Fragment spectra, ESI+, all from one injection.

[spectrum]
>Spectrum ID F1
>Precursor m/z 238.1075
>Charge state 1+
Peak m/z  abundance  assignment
59.0496  7  C3H7O+
87.0442  1  C4H7O2+
89.0598  13  C4H9O2+
90.9766  3
105.0335  16  C7H5O+
133.0859  4  C6H13O3+
152.1070  3  C9H14NO+ (loss of C3H2O3)
163.0754  14  C10H11O2+ (loss of C2H5NO2)
163.0988  2
164.1072  4  C10H14NO+ (loss of C2H2O3)
166.0861  4  C9H12NO2+ (loss of C3H4O2)
172.9424  2
176.1075  4  C11H14NO+ (loss of CH2O3)
192.1019  4  C11H14NO2+ (loss of CH2O2)
213.9223  2
220.0970  30  C12H14NO3+ (loss of H2O)
221.1002  4
238.1074  100  C12H16NO4+ (precursor)
Annotation: Likely formula C12H15NO4 ([M+H]+, ion C12H16NO4+). Confidence 0.87. It comes off at 18 s.

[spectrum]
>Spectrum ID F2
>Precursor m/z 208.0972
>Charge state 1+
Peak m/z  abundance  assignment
84.9598  3
87.0442  3
95.0492  2
98.0600  3
105.0335  53  C7H5O+
149.0598  100  C9H9O2+ (loss of C2H5NO)
164.1070  17  C10H14NO+ (loss of CO2)
165.1105  2
192.1018  77
193.1054  11
Annotation: Ion formula C11H14NO3+; adduct and structure open. Confidence 0.91. It comes off at 20 s.
Structure candidates for C11H13NO3 [M+H]+, most likely first: 4-benzamidobutanoic acid, O=C(O)CCCNC(=O)c1ccccc1 (0.32) | other (0.68)

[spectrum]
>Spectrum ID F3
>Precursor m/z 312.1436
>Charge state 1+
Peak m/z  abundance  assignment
61.0289  5  C2H5O2+
73.0287  16  C3H5O2+
84.9599  6
89.0597  19  C4H9O2+
163.0993  11  C10H13NO+•
164.1071  22  C10H14NO+
192.1017  75  C11H14NO2+
234.1132  20  C13H16NO3+ (loss of C2H6O3)
244.0967  16  C14H14NO3+ (loss of CH8O3)
248.9001  12
262.1071  56  C14H16NO4+ (loss of CH6O2)
263.1107  6
266.1382  15  C14H20NO4+ (loss of CH2O2)
276.1243  10  C15H18NO4+ (loss of 2 H2O)
280.1176  39  C14H18NO5+ (loss of CH4O)
294.1329  85  C15H20NO5+ (loss of H2O)
295.1366  12
312.1443  100  C15H22NO6+ (precursor)
Annotation: C15H22NO6+ fits the precursor and fragments; [M+H]+ of C15H21NO6. Structure not assigned. It comes off at 23 s.

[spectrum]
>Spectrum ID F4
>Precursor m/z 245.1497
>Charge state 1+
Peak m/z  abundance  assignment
86.0603  1
87.0441  2
98.0603  2
126.0914  26  C7H12NO+
154.0863  100  C8H12NO2+ (loss of C3H9NO2)
155.0900  10
182.0814  11  C9H12NO3+ (loss of C2H9NO)
200.0917  81  C9H14NO4+ (loss of C2H7N)
201.0957  10
Annotation: Ion formula C11H21N2O4+; adduct and structure open. Confidence 0.99. It comes off at 40 s.

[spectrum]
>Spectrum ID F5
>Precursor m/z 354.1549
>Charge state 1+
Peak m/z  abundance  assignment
73.0287  25  C3H5O2+
89.0598  14  C4H9O2+
101.0233  20  C4H5O3+
129.0543  12  C6H9O3+
145.0495  34  C6H9O4+
164.1071  86  C10H14NO+
192.1019  100  C11H14NO2+
193.1054  46
218.1184  15  C13H16NO2+
246.1123  30  C14H16NO3+
272.0915  30  C15H14NO4+ (loss of C2H10O3)
274.1442  7  C16H20NO3+ (loss of CH4O4)
292.1538  90  C16H22NO4+ (loss of CH2O3)
293.1572  20
310.1653  21  C16H24NO5+ (loss of CO2)
336.1435  79  C17H22NO6+ (loss of H2O)
337.1491  14
354.1558  43  C17H24NO7+ (precursor)
Annotation: Likely formula C17H23NO7 ([M+H]+, ion C17H24NO7+). Confidence 0.97. It comes off at 41 s.

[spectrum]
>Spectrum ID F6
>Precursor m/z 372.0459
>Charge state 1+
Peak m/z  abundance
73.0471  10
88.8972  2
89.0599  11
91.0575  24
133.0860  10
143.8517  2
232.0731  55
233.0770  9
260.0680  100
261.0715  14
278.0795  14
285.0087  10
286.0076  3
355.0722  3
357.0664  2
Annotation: No annotation. It comes off at 44 s.

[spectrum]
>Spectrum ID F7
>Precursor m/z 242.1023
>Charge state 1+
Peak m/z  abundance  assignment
83.0495  7  C5H7O+
85.0650  13  C5H9O+
87.0441  15  C4H7O2+
95.0856  6  C7H11+
109.1012  5  C8H13+
111.0441  100  C6H7O2+
114.0552  5  C5H8NO2+
125.0956  4  C8H13O+
126.0918  30  C7H12NO+
129.0549  19  C6H9O3+
154.0864  88  C8H12NO2+ (loss of C3H4O3)
155.0898  4
164.1074  6  C10H14NO+ (loss of CH2O4)
182.0817  5  C9H12NO3+ (loss of C2H4O2)
194.9443  8
206.0806  4  C11H12NO3+ (loss of 2 H2O)
224.0916  67  C11H14NO4+ (loss of H2O)
225.0956  13
Annotation: Likely formula C11H15NO5 ([M+H]+, ion C11H16NO5+). Confidence 0.90. It comes off at 51 s.

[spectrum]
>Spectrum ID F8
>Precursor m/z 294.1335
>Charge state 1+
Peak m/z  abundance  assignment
50.9379  3
90.9768  6
169.9517  4
192.1030  4
197.0126  4
230.9138  3
262.1073  100  C14H16NO4+ (loss of CH4O)
263.1110  19
294.1332  63  C15H20NO5+ (precursor)
Annotation: Ion formula C15H20NO5+; adduct and structure open. Confidence 0.97. It comes off at 51 s.

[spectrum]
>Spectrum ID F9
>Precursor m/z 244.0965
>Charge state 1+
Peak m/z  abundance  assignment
85.0651  3  C5H9O+
85.0881  2
115.0370  3
198.0916  29  C13H12NO+ (loss of CH2O2)
198.9902  4
199.0939  4
220.9065  3
226.0856  17  C14H12NO2+ (loss of H2O)
244.0968  100  C14H14NO3+ (precursor)
Annotation: Likely formula C14H13NO3 ([M+H]+, ion C14H14NO3+). Confidence 0.79. It comes off at 54 s.

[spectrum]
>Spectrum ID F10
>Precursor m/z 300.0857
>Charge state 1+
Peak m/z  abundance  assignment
89.0598  9
133.0862  5
165.0168  1
182.0588  2
210.0547  13  C13H8NO2+ (loss of C3H6O3)
210.0910  7  C14H12NO+ (loss of C2H2O4)
212.1072  24  C14H14NO+ (loss of C2O4)
213.1103  4
232.9283  1
238.0863  75  C15H12NO2+ (loss of CH2O3)
239.0892  13
256.0967  19  C15H14NO3+ (loss of CO2)
257.1005  2
282.0756  100  C16H12NO4+ (loss of H2O)
283.0786  17
283.1732  2
300.0862  75  C16H14NO5+ (precursor)
Annotation: Likely formula C16H13NO5 ([M+H]+, ion C16H14NO5+). Confidence 0.91. It comes off at 60 s.

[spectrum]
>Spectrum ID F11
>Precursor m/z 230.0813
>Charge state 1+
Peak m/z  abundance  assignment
84.9598  2
101.0232  1
156.0117  2
164.9832  6
186.0553  2
212.0707  100  C13H10NO2+ (loss of H2O)
213.0742  18
230.0813  58  C13H12NO3+ (precursor)
Annotation: Likely formula C13H11NO3 ([M+H]+, ion C13H12NO3+). Confidence 0.97. It comes off at 83 s.

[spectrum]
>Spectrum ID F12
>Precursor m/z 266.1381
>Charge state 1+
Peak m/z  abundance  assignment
50.0707  2
73.0288  21  C3H5O2+
84.9598  3
87.0440  4  C4H7O2+
89.0600  18
105.0339  3  C7H5O+
133.0859  6
183.2222  3
188.1071  11  C12H14NO+ (loss of C2H6O3)
192.1024  12  C11H14NO2+ (loss of C3H6O2)
202.8957  4
220.1333  32  C13H18NO2+ (loss of CH2O2)
220.9063  5
237.9088  3
239.1498  4
242.8473  3
248.1285  16  C14H18NO3+ (loss of H2O)
266.1384  100  C14H20NO4+ (precursor)
Annotation: Ion formula C14H20NO4+; adduct and structure open. Confidence 1.00. It comes off at 88 s.

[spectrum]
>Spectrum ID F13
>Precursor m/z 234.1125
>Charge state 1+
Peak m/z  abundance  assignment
84.9598  1
174.0916  2  C11H12NO+ (loss of C2H4O2)
176.1071  12  C11H14NO+ (loss of C2H2O2)
177.1103  1
179.1068  1
191.0936  1
202.0869  1
203.0939  1
204.1020  50  C12H14NO2+ (loss of CH2O)
204.9334  1
205.1054  7
206.1176  8  C12H16NO2+ (loss of CO)
207.1214  1
210.9505  1
234.1125  100  C13H16NO3+ (precursor)
Annotation: Ion formula C13H16NO3+; adduct and structure open. Confidence 1.00. It comes off at 89 s.

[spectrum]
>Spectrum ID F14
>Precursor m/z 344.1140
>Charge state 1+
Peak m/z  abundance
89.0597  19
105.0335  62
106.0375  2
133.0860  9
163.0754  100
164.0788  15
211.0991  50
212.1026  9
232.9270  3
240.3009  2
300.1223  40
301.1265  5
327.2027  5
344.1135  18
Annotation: Not annotated. It comes off at 91 s.

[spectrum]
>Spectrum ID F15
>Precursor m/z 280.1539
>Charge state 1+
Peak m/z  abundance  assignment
57.0704  2
66.0545  1
80.9481  3
82.9451  2
87.0444  2
90.9769  3
149.0235  14  C8H5O3+
164.1073  12  C10H14NO+
216.9519  2
219.8982  1
234.1126  36  C13H16NO3+ (loss of C2H6O)
234.9606  2
235.1154  7
256.9079  2
262.1437  100  C15H20NO3+ (loss of H2O)
263.1476  17
280.1536  47  C15H22NO4+ (precursor)
Annotation: Ion formula C15H22NO4+; adduct and structure open. Confidence 1.00. It comes off at 92 s.

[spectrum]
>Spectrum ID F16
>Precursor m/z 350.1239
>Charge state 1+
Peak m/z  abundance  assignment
90.9768  40
178.0861  20  C10H12NO2+
180.1020  6  C10H14NO2+
188.1069  31  C12H14NO+
228.0656  45  C13H10NO3+
228.1023  16  C14H14NO2+
229.0698  6
246.0773  19  C13H12NO4+
256.0966  43  C15H14NO3+ (loss of C2H6O4)
257.0994  6
270.1118  11  C16H16NO3+ (loss of CH4O4)
274.1073  38  C15H16NO4+ (loss of C2H4O3)
275.1128  5
318.0971  100  C16H16NO6+ (loss of CH4O)
319.1005  17
332.1136  5  C17H18NO6+ (loss of H2O)
336.1065  20  C16H18NO7+ (loss of CH2)
350.1236  26  C17H20NO7+ (precursor)
Annotation: Likely formula C17H19NO7 ([M+H]+, ion C17H20NO7+). Confidence 0.94. It comes off at 95 s.

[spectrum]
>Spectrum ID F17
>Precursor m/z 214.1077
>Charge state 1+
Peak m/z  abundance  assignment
59.0497  6  C3H7O+
71.0496  1
84.9599  5
86.0604  4
88.0758  2
95.0857  3
98.0603  6  C5H8NO+
101.0598  34  C5H9O2+
126.0914  50  C7H12NO+ (loss of C3H4O3)
127.0948  4
151.0757  1
154.0864  100  C8H12NO2+ (loss of C2H4O2)
155.0900  9
158.9284  3
176.9386  5
182.0817  5  C9H12NO3+ (loss of CH4O)
204.9338  1
214.1079  4  C10H16NO4+ (precursor)
Annotation: Likely formula C10H15NO4 ([M+H]+, ion C10H16NO4+). Confidence 0.92. It comes off at 97 s.

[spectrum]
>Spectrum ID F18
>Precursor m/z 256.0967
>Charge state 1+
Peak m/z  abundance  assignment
84.9599  15
89.0599  8
133.0858  5
158.9279  11
176.9378  10
186.9228  5
204.9337  13
212.1071  100  C14H14NO+ (loss of CO2)
213.1103  20
214.9180  5
222.9445  6
232.9283  36
232.9509  2
238.0862  44  C15H12NO2+ (loss of H2O)
239.0898  7
239.1495  6
250.9386  19
256.0967  40  C15H14NO3+ (precursor)
Annotation: Likely formula C15H13NO3 ([M+H]+, ion C15H14NO3+). Confidence 0.95. It comes off at 101 s.

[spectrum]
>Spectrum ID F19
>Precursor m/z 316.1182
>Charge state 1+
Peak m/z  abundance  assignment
105.0336  17  C7H5O+
149.0598  100  C9H9O2+
150.0632  15
198.0914  1
212.1065  3
240.1019  47  C15H14NO2+ (loss of C2H4O3)
241.1053  8
272.1277  33  C16H18NO3+ (loss of CO2)
273.1304  6
284.0906  2
316.1172  8  C17H18NO5+ (precursor)
Annotation: Likely formula C17H17NO5 ([M+H]+, ion C17H18NO5+). Confidence 0.89. It comes off at 103 s.

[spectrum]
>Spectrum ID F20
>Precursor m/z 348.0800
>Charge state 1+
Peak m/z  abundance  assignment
51.9117  4
90.9768  6
137.1101  4
150.0658  4  C7H8N3O+
232.0731  6  C11H10N3O3+
276.0630  10  C15H13FO2S+•
348.0842  100  C16H15FN3O3S+ (precursor)
Annotation: The ion is best explained as C16H15FN3O3S+. It comes off at 105 s.

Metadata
Source: Homo sapiens
Acquired on: Q Exactive
Sample: run type: standard; method: C18 reverse phase, positive ESI, Q Exactive; extract: ethanol-water (9:1)
